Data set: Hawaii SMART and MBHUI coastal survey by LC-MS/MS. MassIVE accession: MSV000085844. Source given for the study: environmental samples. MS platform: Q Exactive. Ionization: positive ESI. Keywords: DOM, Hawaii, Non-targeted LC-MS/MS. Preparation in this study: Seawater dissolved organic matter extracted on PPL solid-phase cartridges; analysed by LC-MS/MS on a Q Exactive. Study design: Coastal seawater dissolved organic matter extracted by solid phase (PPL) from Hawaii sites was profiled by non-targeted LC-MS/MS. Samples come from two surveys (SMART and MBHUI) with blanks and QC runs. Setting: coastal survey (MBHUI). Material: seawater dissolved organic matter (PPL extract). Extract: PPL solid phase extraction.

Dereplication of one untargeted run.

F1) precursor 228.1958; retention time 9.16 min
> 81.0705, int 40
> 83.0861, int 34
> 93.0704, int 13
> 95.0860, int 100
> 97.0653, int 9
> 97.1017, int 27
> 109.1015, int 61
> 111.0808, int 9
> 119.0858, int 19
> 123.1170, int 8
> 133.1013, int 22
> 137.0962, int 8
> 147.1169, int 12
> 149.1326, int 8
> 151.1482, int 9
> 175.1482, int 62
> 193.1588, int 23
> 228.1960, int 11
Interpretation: Ion formula C13H26NO2+; adduct and structure open. Likely class: Fatty Acyls.
Peaks: 228.1960: precursor | 193.1588: C13H21O+ loss of H2O + NH3 | 175.1482: C13H19+ loss of 2 H2O + NH3 | 151.1482: C11H19+ loss of C2H7NO2 | 149.1326: C11H17+ loss of C2H9NO2 | 147.1169: C11H15+ loss of C2H11NO2 | 133.1013: C10H13+ loss of C3H13NO2 | 123.1170: C9H15+ | 119.0858: C9H11+ | 111.0808: C7H11O+ | 109.1015: C8H13+ | 97.1017: C7H13+ | 97.0653: C6H9O+ | 95.0860: C7H11+ | 93.0704: C7H9+ | 83.0861: C6H11+ | 81.0705: C6H9+

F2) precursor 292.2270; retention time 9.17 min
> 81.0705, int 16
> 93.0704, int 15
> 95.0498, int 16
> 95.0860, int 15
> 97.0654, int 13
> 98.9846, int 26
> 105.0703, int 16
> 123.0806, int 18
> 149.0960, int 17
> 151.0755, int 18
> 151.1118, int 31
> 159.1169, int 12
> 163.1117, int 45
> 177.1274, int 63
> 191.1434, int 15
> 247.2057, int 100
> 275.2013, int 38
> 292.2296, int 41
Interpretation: Ion formula C18H30NO2+; adduct and structure open.
Peaks: 292.2296: precursor | 275.2013: C18H27O2+ loss of NH3 | 247.2057: C17H27O+ loss of CH3NO | 191.1434: C13H19O+ | 177.1274: C12H17O+ | 163.1117: C11H15O+ | 159.1169: C12H15+ | 151.1118: C10H15O+ | 151.0755: C9H11O2+ | 149.0960: C10H13O+ | 123.0806: C8H11O+ | 105.0703: C8H9+ | 97.0654: C6H9O+ | 95.0860: C7H11+ | 95.0498: C6H7O+ | 93.0704: C7H9+ | 81.0705: C6H9+

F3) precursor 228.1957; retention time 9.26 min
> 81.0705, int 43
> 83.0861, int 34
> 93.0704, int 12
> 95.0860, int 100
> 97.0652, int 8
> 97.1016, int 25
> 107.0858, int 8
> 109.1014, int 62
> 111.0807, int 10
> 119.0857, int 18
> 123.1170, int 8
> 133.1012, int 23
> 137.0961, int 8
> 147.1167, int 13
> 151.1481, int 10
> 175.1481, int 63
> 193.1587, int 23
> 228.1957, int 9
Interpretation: Ion formula C13H26NO2+; adduct and structure open.
Peaks: 228.1957: precursor | 193.1587: C13H21O+ loss of H2O + NH3 | 175.1481: C13H19+ loss of 2 H2O + NH3 | 151.1481: C11H19+ loss of C2H7NO2 | 147.1167: C11H15+ loss of C2H11NO2 | 133.1012: C10H13+ loss of C3H13NO2 | 123.1170: C9H15+ | 119.0857: C9H11+ | 111.0807: C7H11O+ | 109.1014: C8H13+ | 107.0858: C8H11+ | 97.1016: C7H13+ | 97.0652: C6H9O+ | 95.0860: C7H11+ | 93.0704: C7H9+ | 83.0861: C6H11+ | 81.0705: C6H9+

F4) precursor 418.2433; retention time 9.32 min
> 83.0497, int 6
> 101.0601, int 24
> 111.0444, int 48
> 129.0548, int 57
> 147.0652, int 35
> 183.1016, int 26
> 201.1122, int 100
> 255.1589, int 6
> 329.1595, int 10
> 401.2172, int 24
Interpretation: Ion formula C20H36NO8+; adduct and structure open.
Peaks: 401.2172: C20H33O8+ loss of NH3 | 329.1595: C16H25O7+ loss of C4H11NO | 201.1122: C10H17O4+ | 183.1016: C10H15O3+ | 147.0652: C6H11O4+ | 129.0548: C6H9O3+ | 111.0444: C6H7O2+ | 101.0601: C5H9O2+ | 83.0497: C5H7O+

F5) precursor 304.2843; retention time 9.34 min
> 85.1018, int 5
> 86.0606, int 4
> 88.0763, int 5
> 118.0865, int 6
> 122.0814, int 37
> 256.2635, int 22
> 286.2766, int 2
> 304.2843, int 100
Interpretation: Ion formula C17H38NO3+; adduct and structure open. Likely class: Organonitrogen compounds.
Peaks: 304.2843: precursor | 256.2635: C16H34NO+ loss of CH4O2 | 122.0814: C4H12NO3+ | 118.0865: C5H12NO2+ | 88.0763: C4H10NO+ | 86.0606: C4H8NO+ | 85.1018: C6H13+

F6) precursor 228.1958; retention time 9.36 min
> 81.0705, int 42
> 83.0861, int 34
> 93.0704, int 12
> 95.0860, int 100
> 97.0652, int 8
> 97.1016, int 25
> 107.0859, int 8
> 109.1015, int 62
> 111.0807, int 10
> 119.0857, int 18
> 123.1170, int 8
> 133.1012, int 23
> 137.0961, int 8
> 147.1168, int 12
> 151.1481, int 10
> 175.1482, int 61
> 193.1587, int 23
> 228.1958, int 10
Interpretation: Ion formula C13H26NO2+; adduct and structure open.
Peaks: 228.1958: precursor | 193.1587: C13H21O+ loss of H2O + NH3 | 175.1482: C13H19+ loss of 2 H2O + NH3 | 151.1481: C11H19+ loss of C2H7NO2 | 147.1168: C11H15+ loss of C2H11NO2 | 133.1012: C10H13+ loss of C3H13NO2 | 123.1170: C9H15+ | 119.0857: C9H11+ | 111.0807: C7H11O+ | 109.1015: C8H13+ | 107.0859: C8H11+ | 97.1016: C7H13+ | 97.0652: C6H9O+ | 95.0860: C7H11+ | 93.0704: C7H9+ | 83.0861: C6H11+ | 81.0705: C6H9+

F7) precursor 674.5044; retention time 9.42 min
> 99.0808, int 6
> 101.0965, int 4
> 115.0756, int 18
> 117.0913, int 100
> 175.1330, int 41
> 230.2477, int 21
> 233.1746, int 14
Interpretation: Ion formula C33H72NO12+; adduct and structure open.
Peaks: 233.1746: C12H25O4+ | 230.2477: C14H32NO+ | 175.1330: C9H19O3+ | 117.0913: C6H13O2+ | 115.0756: C6H11O2+ | 101.0965: C6H13O+ | 99.0808: C6H11O+

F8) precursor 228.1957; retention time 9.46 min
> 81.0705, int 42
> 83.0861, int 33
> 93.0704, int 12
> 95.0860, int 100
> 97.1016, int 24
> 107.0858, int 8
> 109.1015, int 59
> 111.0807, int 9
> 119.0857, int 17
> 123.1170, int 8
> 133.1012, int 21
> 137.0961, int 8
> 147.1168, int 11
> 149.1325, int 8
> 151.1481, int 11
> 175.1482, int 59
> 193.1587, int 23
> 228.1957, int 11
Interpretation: Ion formula C13H26NO2+; adduct and structure open. Likely class: Fatty Acyls.
Peaks: 228.1957: precursor | 193.1587: C13H21O+ loss of H2O + NH3 | 175.1482: C13H19+ loss of 2 H2O + NH3 | 151.1481: C11H19+ loss of C2H7NO2 | 149.1325: C11H17+ loss of C2H9NO2 | 147.1168: C11H15+ loss of C2H11NO2 | 133.1012: C10H13+ loss of C3H13NO2 | 123.1170: C9H15+ | 119.0857: C9H11+ | 111.0807: C7H11O+ | 109.1015: C8H13+ | 107.0858: C8H11+ | 97.1016: C7H13+ | 95.0860: C7H11+ | 93.0704: C7H9+ | 83.0861: C6H11+ | 81.0705: C6H9+
